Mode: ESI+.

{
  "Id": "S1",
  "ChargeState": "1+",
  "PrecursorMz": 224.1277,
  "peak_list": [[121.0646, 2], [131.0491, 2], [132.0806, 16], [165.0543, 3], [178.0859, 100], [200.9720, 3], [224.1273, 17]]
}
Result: Ion formula C12H18NO3+; adduct and structure open. Confidence 0.97. tR 1.6 min.
Assigned peaks: 132.0806 C9H10N+ loss of C3H8O3; 178.0859 C10H12NO2+ loss of C2H6O; 224.1273 C12H18NO3+ (precursor)

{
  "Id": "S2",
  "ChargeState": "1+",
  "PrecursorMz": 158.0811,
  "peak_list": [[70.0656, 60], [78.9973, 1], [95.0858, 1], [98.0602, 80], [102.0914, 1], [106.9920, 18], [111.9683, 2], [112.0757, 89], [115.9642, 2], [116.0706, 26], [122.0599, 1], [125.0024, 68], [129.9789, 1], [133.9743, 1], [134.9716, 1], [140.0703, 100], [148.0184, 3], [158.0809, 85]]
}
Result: Likely formula C7H11NO3 ([M+H]+, ion C7H12NO3+). Confidence 0.92. tR 1.7 min.
Structure candidates for C7H11NO3 [M+H]+, most likely first: 0.34 N-acetylproline, CC(=O)N1CCCC1C(=O)O; 0.66 something else
Assigned peaks: 70.0656 C4H8N+ loss of C3H4O3; 98.0602 C5H8NO+ loss of C2H4O2; 112.0757 C6H10NO+ loss of CH2O2; 116.0706 C5H10NO2+ loss of C2H2O; 140.0703 C7H10NO2+ loss of H2O; 158.0809 C7H12NO3+ (precursor)

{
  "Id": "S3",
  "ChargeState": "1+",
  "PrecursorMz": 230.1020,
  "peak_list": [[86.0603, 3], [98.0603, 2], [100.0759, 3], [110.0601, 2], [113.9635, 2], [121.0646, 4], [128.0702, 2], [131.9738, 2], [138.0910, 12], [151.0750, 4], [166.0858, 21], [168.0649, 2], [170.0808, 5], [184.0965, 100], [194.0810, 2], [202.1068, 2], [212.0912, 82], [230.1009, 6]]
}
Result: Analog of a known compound (O=C(O)CCCC(C(=O)O)N1CC(O)CC1C(=O)O); mass difference -46.0055, -CH2O2. 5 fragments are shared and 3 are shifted. Likely C10H15NO5, observed as [M+H]+. The scaffold is a hypothesis. tR 1.7 min.
Assigned peaks: 86.0603 C4H8NO+ loss of C6H8O4; 138.0910 C8H12NO+ loss of C2H4O4; 166.0858 C9H12NO2+ loss of CH2O2 + H2O; 168.0649 C8H10NO3+ loss of C2H6O2; 170.0808 C8H12NO3+ loss of C2H4O2; 184.0965 C9H14NO3+ loss of CH2O2; 194.0810 C10H12NO3+ loss of 2 H2O; 202.1068 C9H16NO4+ loss of CO; 212.0912 C10H14NO4+ loss of H2O; 230.1009 C10H16NO5+ (precursor)

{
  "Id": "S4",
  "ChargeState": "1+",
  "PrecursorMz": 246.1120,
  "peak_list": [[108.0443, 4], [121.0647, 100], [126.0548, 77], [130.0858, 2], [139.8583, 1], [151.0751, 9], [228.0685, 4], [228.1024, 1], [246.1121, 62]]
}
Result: Ion formula probably C14H16NO3+. Confidence 0.83. tR 1.9 min.
Assigned peaks: 121.0647 C8H9O+ loss of C6H7NO2; 126.0548 C6H8NO2+ loss of C8H8O; 151.0751 C9H11O2+ loss of C5H5NO; 246.1121 C14H16NO3+ (precursor)

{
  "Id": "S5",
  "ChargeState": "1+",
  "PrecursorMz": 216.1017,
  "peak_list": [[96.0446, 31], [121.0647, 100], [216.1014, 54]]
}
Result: Likely formula C13H13NO2 ([M+H]+, ion C13H14NO2+). Confidence 0.90. tR 2.0 min.
Assigned peaks: 96.0446 C5H6NO+ loss of C8H8O; 121.0647 C8H9O+ loss of C5H5NO; 216.1014 C13H14NO2+ (precursor)

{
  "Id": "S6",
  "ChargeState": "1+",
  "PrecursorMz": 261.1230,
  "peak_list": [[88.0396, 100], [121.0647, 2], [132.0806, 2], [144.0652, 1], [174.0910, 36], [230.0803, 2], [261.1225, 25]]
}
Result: Likely formula C14H16N2O3 ([M+H]+, ion C14H17N2O3+). Confidence 0.94. tR 2.4 min.
Assigned peaks: 88.0396 C3H6NO2+ loss of C11H11NO; 174.0910 C11H12NO+ loss of C3H5NO2; 261.1225 C14H17N2O3+ (precursor)

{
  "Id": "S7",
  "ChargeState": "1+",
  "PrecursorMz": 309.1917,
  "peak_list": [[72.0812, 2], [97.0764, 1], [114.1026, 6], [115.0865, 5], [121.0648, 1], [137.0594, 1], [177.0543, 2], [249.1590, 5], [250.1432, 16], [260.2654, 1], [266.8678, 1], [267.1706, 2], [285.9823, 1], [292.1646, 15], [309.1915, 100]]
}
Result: Likely formula C15H24N4O3 ([M+H]+, ion C15H25N4O3+). Confidence 0.95. tR 2.6 min.
Structure candidates for C15H24N4O3 [M+H]+, most likely first: 0.13 COc1cc(CCC(=O)NCCCCNC(=N)N)ccc1O (in silico); 0.07 COc1ccc(CCC(=O)NCCCCNC(=N)N)cc1O (in silico); 0.80 something else
Assigned peaks: 72.0812 C4H10N+; 97.0764 C5H9N2+; 114.1026 C5H12N3+ loss of C10H13NO3; 115.0865 C5H11N2O+ loss of C10H14N2O2; 121.0648 C8H9O+ loss of C7H16N4O2; 137.0594 C8H9O2+ loss of C7H16N4O; 177.0543 C10H9O3+ loss of C5H16N4; 249.1590 C14H21N2O2+ loss of CH4N2O; 250.1432 C14H20NO3+ loss of CH5N3; 267.1706 C14H23N2O3+ loss of CH2N2; 292.1646 C15H22N3O3+ loss of NH3; 309.1915 C15H25N4O3+ (precursor)

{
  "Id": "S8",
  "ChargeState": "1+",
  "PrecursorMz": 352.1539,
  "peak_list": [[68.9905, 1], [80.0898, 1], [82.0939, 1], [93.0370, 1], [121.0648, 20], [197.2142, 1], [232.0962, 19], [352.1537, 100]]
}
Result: Ion formula C21H22NO4+; adduct and structure open. Confidence 0.91. tR 2.7 min.
Assigned peaks: 121.0648 C8H9O+; 232.0962 C13H14NO3+ loss of C8H8O; 352.1537 C21H22NO4+ (precursor)

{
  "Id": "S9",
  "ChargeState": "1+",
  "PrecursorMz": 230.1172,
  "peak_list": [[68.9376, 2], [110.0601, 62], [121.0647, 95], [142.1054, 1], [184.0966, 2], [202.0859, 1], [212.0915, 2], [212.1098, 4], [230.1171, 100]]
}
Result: Likely formula C14H15NO2 ([M+H]+, ion C14H16NO2+). Confidence 0.85. tR 2.8 min.
Structure candidates for C14H15NO2 [M+H]+, most likely first: 0.13 Oc1ccc(CCNc2ccc(O)cc2)cc1 (in silico); 0.09 4-[1-(4-hydroxyanilino)ethyl]phenol, CC(Nc1ccc(O)cc1)c1ccc(O)cc1; 0.78 something else
Assigned peaks: 110.0601 C6H8NO+ loss of C8H8O; 121.0647 C8H9O+ loss of C6H7NO; 230.1171 C14H16NO2+ (precursor)

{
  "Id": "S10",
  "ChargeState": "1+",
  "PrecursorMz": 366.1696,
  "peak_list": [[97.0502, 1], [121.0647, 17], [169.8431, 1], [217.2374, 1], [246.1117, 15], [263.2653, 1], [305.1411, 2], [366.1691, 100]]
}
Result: Ion formula C22H24NO4+; adduct and structure open. Confidence 0.99. tR 4.1 min.
Assigned peaks: 121.0647 C8H9O+; 246.1117 C14H16NO3+ loss of C8H8O; 366.1691 C22H24NO4+ (precursor)

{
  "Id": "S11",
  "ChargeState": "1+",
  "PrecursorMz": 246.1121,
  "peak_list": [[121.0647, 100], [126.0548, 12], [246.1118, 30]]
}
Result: Ion formula C14H16NO3+; adduct and structure open. Confidence 0.99. tR 4.7 min.
Assigned peaks: 121.0647 C8H9O+ loss of C6H7NO2; 126.0548 C6H8NO2+ loss of C8H8O; 246.1118 C14H16NO3+ (precursor)

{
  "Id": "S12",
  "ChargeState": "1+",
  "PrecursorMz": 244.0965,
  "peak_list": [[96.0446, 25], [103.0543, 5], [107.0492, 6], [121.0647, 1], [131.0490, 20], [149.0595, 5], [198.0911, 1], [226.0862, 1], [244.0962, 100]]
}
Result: Ion formula C14H14NO3+; adduct and structure open. Class: Phenylpropanoic acids. Confidence 0.94. tR 4.9 min.
Structure candidates for C14H14NO3 [M]+, most likely first: 0.30 2-(3-hydroxypyridin-1-ium-1-yl)-3-phenylpropanoate, O=C(O)C(Cc1ccccc1)[n+]1cccc(O)c1; 0.70 something else
Assigned peaks: 96.0446 C5H6NO+ loss of C9H8O2; 103.0543 C8H7+ loss of C6H7NO3; 107.0492 C7H7O+ loss of C7H7NO2; 131.0490 C9H7O+ loss of C5H7NO2; 149.0595 C9H9O2+ loss of C5H5NO; 198.0911 C13H12NO+ loss of CH2O2; 226.0862 C14H12NO2+ loss of H2O; 244.0962 C14H14NO3+ (precursor)

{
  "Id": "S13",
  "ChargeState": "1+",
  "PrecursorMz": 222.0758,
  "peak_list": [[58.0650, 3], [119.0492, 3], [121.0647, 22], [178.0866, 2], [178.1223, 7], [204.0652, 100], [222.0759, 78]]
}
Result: Likely formula C11H11NO4 ([M+H]+, ion C11H12NO4+). Confidence 0.71. tR 5.0 min.
Assigned peaks: 121.0647 C8H9O+ loss of C3H3NO3; 204.0652 C11H10NO3+ loss of H2O; 222.0759 C11H12NO4+ (precursor)

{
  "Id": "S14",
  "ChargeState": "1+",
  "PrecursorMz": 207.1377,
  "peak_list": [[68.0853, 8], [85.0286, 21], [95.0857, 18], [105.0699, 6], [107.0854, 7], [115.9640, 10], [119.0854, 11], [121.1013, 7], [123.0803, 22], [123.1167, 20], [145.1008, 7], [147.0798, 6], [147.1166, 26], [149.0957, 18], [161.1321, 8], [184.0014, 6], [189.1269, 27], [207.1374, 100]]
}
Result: Ion formula C13H19O2+; adduct and structure open. Confidence 1.00. tR 5.3 min.
Assigned peaks: 85.0286 C4H5O2+ loss of C9H14; 95.0857 C7H11+ loss of C6H8O2; 105.0699 C8H9+ loss of C5H10O2; 107.0854 C8H11+ loss of C5H8O2; 119.0854 C9H11+ loss of C4H8O2; 121.1013 C9H13+ loss of C4H6O2; 123.0803 C8H11O+ loss of C5H8O; 123.1167 C9H15+ loss of C4H4O2; 145.1008 C11H13+ loss of C2H6O2; 147.0798 C10H11O+ loss of C3H8O; 147.1166 C11H15+ loss of C2H4O2; 149.0957 C10H13O+ loss of C3H6O; 161.1321 C12H17+ loss of CH2O2; 189.1269 C13H17O+ loss of H2O; 207.1374 C13H19O2+ (precursor)

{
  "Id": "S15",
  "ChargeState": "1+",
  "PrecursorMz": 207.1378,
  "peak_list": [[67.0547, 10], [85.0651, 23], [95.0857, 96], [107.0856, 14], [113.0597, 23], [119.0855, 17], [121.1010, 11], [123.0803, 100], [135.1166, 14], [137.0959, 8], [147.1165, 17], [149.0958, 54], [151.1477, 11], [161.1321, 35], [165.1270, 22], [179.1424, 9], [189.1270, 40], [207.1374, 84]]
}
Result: Ion formula C13H19O2+; adduct and structure open. Confidence 1.00. tR 6.4 min.
Assigned peaks: 67.0547 C5H7+ loss of C8H12O2; 85.0651 C5H9O+ loss of C8H10O; 95.0857 C7H11+ loss of C6H8O2; 107.0856 C8H11+ loss of C5H8O2; 113.0597 C6H9O2+ loss of C7H10; 119.0855 C9H11+ loss of C4H8O2; 121.1010 C9H13+ loss of C4H6O2; 123.0803 C8H11O+ loss of C5H8O; 135.1166 C10H15+ loss of C3H4O2; 137.0959 C9H13O+ loss of C4H6O; 147.1165 C11H15+ loss of C2H4O2; 149.0958 C10H13O+ loss of C3H6O; 151.1477 C11H19+ loss of C2O2; 161.1321 C12H17+ loss of CH2O2; 165.1270 C11H17O+ loss of C2H2O; 179.1424 C12H19O+ loss of CO; 189.1270 C13H17O+ loss of H2O; 207.1374 C13H19O2+ (precursor)

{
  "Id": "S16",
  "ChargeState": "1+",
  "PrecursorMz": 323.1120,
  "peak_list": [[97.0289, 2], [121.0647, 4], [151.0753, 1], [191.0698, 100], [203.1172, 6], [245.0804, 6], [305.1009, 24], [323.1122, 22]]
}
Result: Ion formula C16H19O7+; adduct and structure open. Confidence 0.96. tR 6.4 min.
Assigned peaks: 121.0647 C8H9O+; 191.0698 C11H11O3+ loss of C5H8O4; 245.0804 C14H13O4+ loss of C2H6O3; 305.1009 C16H17O6+ loss of H2O; 323.1122 C16H19O7+ (precursor)

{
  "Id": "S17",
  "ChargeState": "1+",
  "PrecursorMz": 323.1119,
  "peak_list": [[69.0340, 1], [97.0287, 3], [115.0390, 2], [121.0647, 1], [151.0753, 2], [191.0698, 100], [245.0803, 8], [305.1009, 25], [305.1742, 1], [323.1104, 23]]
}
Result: Ion formula C16H19O7+; adduct and structure open. Confidence 0.96. tR 6.9 min.
Assigned peaks: 191.0698 C11H11O3+ loss of C5H8O4; 245.0803 C14H13O4+ loss of C2H6O3; 305.1009 C16H17O6+ loss of H2O; 323.1104 C16H19O7+ (precursor)

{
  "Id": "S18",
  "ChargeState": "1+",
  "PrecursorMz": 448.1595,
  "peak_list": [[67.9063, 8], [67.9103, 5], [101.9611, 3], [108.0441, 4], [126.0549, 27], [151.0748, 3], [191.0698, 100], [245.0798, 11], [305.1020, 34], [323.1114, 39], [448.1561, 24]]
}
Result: Level 4: C22H26NO9+. tR 6.9 min.
Assigned peaks: 108.0441 C6H6NO+; 126.0549 C6H8NO2+; 191.0698 C11H11O3+; 245.0798 C14H13O4+; 305.1020 C16H17O6+ loss of C6H9NO3; 323.1114 C16H19O7+ loss of C6H7NO2; 448.1561 C22H26NO9+ (precursor)

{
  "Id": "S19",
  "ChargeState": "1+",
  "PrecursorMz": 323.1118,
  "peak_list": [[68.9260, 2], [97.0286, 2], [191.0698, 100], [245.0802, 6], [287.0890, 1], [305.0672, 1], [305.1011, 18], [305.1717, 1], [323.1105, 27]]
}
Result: Ion formula C16H19O7+; adduct and structure open. Confidence 0.96. tR 7.1 min.
Assigned peaks: 191.0698 C11H11O3+ loss of C5H8O4; 245.0802 C14H13O4+ loss of C2H6O3; 305.1011 C16H17O6+ loss of H2O; 323.1105 C16H19O7+ (precursor)

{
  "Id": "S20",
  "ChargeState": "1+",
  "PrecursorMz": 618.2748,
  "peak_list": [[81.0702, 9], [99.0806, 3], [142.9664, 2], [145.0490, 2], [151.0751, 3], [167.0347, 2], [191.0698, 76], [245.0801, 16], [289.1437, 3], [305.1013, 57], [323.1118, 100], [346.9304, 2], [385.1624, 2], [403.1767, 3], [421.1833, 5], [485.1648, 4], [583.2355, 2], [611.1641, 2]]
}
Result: Likely formula C28H40O14 ([M+NH4]+, ion C28H44NO14+). Confidence 0.97. tR 7.1 min.
Assigned peaks: 81.0702 C6H9+; 191.0698 C11H11O3+; 245.0801 C14H13O4+; 305.1013 C16H17O6+; 323.1118 C16H19O7+; 485.1648 C22H29O12+ loss of C6H15NO2

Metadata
Organism or sample type: Solanum caavurana
Acquired on: Q Exactive Plus
Preparation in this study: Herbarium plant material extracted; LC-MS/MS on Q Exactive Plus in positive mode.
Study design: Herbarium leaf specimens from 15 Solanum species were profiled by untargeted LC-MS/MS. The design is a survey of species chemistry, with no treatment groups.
This injection: material: herbarium plant specimen; method: positive mode, Q Exactive Plus
Dataset: RFA Herbarium Solanum samples 2018
Repository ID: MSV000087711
